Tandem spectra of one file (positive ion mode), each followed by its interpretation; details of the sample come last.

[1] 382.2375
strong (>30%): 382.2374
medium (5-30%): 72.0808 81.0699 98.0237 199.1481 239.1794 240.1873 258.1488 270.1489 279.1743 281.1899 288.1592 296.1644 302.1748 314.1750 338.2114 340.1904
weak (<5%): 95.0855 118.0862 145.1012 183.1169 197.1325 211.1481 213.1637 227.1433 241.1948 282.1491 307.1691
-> Ion formula C24H32NO3+; adduct and structure open. RT = 7.9 min.
Fragment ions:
- 72.0808: C4H10N+
- 81.0699: C6H9+
- 95.0855: C7H11+
- 98.0237: C4H4NO2+
- 118.0862: C5H12NO2+
- 145.1012: C11H13+
- 183.1169: C14H15+
- 197.1325: C15H17+
- 199.1481: C15H19+
- 211.1481: C16H19+
- 213.1637: C16H21+
- 227.1433: C16H19O+
- 239.1794: C18H23+
- 240.1873: C18H24+•
- 241.1948: C18H25+
- 258.1488: C16H20NO2+
- 270.1489: C17H20NO2+
- 279.1743: C20H23O+
- 281.1899: C20H25O+
- 282.1491: C18H20NO2+
- 288.1592: C17H22NO3+ loss of C7H10
- 296.1644: C19H22NO2+ loss of C5H10O
- 302.1748: C18H24NO3+ loss of C6H8
- 307.1691: C21H23O2+ loss of C3H9NO
- 314.1750: C19H24NO3+ loss of C5H8
- 338.2114: C22H28NO2+ loss of C2H4O
- 340.1904: C21H26NO3+ loss of C3H6
- 382.2374: C24H32NO3+ precursor

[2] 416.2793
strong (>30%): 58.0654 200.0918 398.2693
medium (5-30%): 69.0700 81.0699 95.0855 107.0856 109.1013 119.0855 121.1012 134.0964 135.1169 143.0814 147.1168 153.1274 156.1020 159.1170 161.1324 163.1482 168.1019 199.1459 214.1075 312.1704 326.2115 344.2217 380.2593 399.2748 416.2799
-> Likely formula C25H37NO4 ([M+H]+, ion C25H38NO4+). RT = 7.9 min.
Fragment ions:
- 58.0654: C3H8N+
- 69.0700: C5H9+
- 81.0699: C6H9+
- 95.0855: C7H11+
- 107.0856: C8H11+
- 109.1013: C8H13+
- 119.0855: C9H11+
- 134.0964: C9H12N+
- 135.1169: C10H15+
- 147.1168: C11H15+
- 153.1274: C10H17O+
- 156.1020: C8H14NO2+
- 159.1170: C12H15+
- 161.1324: C12H17+
- 163.1482: C12H19+
- 168.1019: C9H14NO2+
- 200.0918: C9H14NO4+
- 214.1075: C10H16NO4+
- 326.2115: C21H28NO2+ loss of C4H10O2
- 344.2217: C21H30NO3+ loss of C4H8O
- 380.2593: C25H34NO2+ loss of 2 H2O
- 398.2693: C25H36NO3+ loss of H2O
- 416.2799: C25H38NO4+ precursor
Ranked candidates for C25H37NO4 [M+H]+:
- CC1CC(C)C2C(C=CC(C3(C)OC3C)C2C(=O)C2=C(O)C(C(C)C)N(C)C2=O)C1, p=28%
- none of these, p=72%

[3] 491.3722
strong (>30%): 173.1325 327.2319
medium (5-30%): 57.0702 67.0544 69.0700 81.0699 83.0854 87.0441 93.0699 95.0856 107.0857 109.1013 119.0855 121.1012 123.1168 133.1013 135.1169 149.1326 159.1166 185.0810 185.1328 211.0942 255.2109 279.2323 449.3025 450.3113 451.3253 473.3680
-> Ion formula C30H51O5+; adduct and structure open. RT = 7.9 min.
Fragment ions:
- 57.0702: C4H9+
- 67.0544: C5H7+
- 69.0700: C5H9+
- 81.0699: C6H9+
- 83.0854: C6H11+
- 87.0441: C4H7O2+
- 93.0699: C7H9+
- 95.0856: C7H11+
- 107.0857: C8H11+
- 109.1013: C8H13+
- 119.0855: C9H11+
- 123.1168: C9H15+
- 133.1013: C10H13+
- 135.1169: C10H15+
- 149.1326: C11H17+
- 159.1166: C12H15+
- 173.1325: C13H17+
- 185.0810: C9H13O4+
- 185.1328: C14H17+
- 255.2109: C19H27+
- 279.2323: C18H31O2+

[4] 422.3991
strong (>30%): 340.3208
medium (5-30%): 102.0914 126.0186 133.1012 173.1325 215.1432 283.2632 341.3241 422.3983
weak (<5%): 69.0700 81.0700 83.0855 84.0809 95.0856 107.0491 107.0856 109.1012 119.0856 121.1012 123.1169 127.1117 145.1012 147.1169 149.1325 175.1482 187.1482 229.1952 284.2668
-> Ion formula C27H52NO2+; adduct and structure open. RT = 7.9 min.
Fragment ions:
- 84.0809: C5H10N+
- 102.0914: C5H12NO+
- 109.1012: C8H13+
- 133.1012: C10H13+
- 173.1325: C13H17+
- 283.2632: C18H35O2+
- 340.3208: C21H42NO2+ loss of C6H10
- 422.3983: C27H52NO2+ precursor

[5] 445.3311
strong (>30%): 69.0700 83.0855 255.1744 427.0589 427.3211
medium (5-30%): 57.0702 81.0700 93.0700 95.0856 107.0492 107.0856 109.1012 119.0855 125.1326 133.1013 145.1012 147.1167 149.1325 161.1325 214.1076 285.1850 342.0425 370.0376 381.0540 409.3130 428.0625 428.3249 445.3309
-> Ion formula C28H45O4+; adduct and structure open. RT = 7.9 min.
Fragment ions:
- 57.0702: C4H9+
- 69.0700: C5H9+
- 81.0700: C6H9+
- 83.0855: C6H11+
- 93.0700: C7H9+
- 95.0856: C7H11+
- 107.0492: C7H7O+
- 107.0856: C8H11+
- 109.1012: C8H13+
- 119.0855: C9H11+
- 125.1326: C9H17+
- 133.1013: C10H13+
- 145.1012: C11H13+
- 147.1167: C11H15+
- 149.1325: C11H17+
- 161.1325: C12H17+
- 255.1744: C18H23O+
- 285.1850: C19H25O2+
- 427.3211: C28H43O3+ loss of H2O
- 445.3309: C28H45O4+ precursor

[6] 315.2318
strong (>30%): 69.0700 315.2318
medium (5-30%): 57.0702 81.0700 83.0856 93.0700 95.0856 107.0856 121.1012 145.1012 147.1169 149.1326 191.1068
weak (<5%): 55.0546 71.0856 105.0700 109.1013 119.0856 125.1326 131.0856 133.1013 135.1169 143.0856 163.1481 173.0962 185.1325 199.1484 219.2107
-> Ion formula C21H31O2+; adduct and structure open. RT = 7.9 min.
Fragment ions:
- 55.0546: C4H7+
- 57.0702: C4H9+
- 69.0700: C5H9+
- 71.0856: C5H11+
- 81.0700: C6H9+
- 83.0856: C6H11+
- 93.0700: C7H9+
- 95.0856: C7H11+
- 105.0700: C8H9+
- 107.0856: C8H11+
- 109.1013: C8H13+
- 119.0856: C9H11+
- 125.1326: C9H17+
- 131.0856: C10H11+
- 133.1013: C10H13+
- 135.1169: C10H15+
- 143.0856: C11H11+
- 145.1012: C11H13+
- 147.1169: C11H15+
- 149.1326: C11H17+
- 163.1481: C12H19+
- 173.0962: C12H13O+
- 185.1325: C14H17+
- 191.1068: C12H15O2+
- 199.1484: C15H19+
- 219.2107: C16H27+ loss of C5H4O2
- 315.2318: C21H31O2+ precursor

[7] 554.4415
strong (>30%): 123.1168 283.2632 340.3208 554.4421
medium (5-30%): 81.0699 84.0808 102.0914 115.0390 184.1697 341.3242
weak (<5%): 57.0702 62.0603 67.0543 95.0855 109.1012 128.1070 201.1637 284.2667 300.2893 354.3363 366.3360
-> Ion formula C32H60NO6+; adduct and structure open. RT = 7.9 min.
Fragment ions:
- 81.0699: C6H9+
- 84.0808: C5H10N+
- 95.0855: C7H11+
- 102.0914: C5H12NO+
- 115.0390: C5H7O3+
- 123.1168: C9H15+
- 184.1697: C11H22NO+
- 283.2632: C18H35O2+
- 340.3208: C21H42NO2+
- 366.3360: C23H44NO2+
- 554.4421: C32H60NO6+ precursor

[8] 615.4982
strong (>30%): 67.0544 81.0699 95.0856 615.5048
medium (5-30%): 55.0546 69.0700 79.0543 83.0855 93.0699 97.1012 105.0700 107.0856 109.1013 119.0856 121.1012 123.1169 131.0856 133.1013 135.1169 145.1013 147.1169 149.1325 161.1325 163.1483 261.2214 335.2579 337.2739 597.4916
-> Level 3: related to DG 36:6, with +H2 (+2.0157 Da). Formula C39H66O5, [M+H]+. Probably two more hydrogens (a reduced form); the site is not known. Treat the relationship as a lead only. RT = 8.0 min.
Fragment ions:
- 55.0546: C4H7+
- 67.0544: C5H7+
- 69.0700: C5H9+
- 79.0543: C6H7+
- 81.0699: C6H9+
- 83.0855: C6H11+
- 93.0699: C7H9+
- 95.0856: C7H11+
- 97.1012: C7H13+
- 105.0700: C8H9+
- 107.0856: C8H11+
- 109.1013: C8H13+
- 119.0856: C9H11+
- 123.1169: C9H15+
- 131.0856: C10H11+
- 133.1013: C10H13+
- 135.1169: C10H15+
- 145.1013: C11H13+
- 147.1169: C11H15+
- 149.1325: C11H17+
- 161.1325: C12H17+
- 163.1483: C12H19+
- 261.2214: C18H29O+
- 335.2579: C21H35O3+
- 337.2739: C21H37O3+
- 615.5048: C39H67O5+ precursor

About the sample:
Organism or sample type: Alternaria
Mass spectrometer: Q Exactive
Study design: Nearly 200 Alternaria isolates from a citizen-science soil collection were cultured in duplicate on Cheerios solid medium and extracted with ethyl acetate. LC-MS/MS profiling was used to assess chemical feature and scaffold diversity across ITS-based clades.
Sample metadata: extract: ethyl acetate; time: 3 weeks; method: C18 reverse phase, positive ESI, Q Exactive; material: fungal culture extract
Data set: Chemical and Genetic Fungal Diversity
Repository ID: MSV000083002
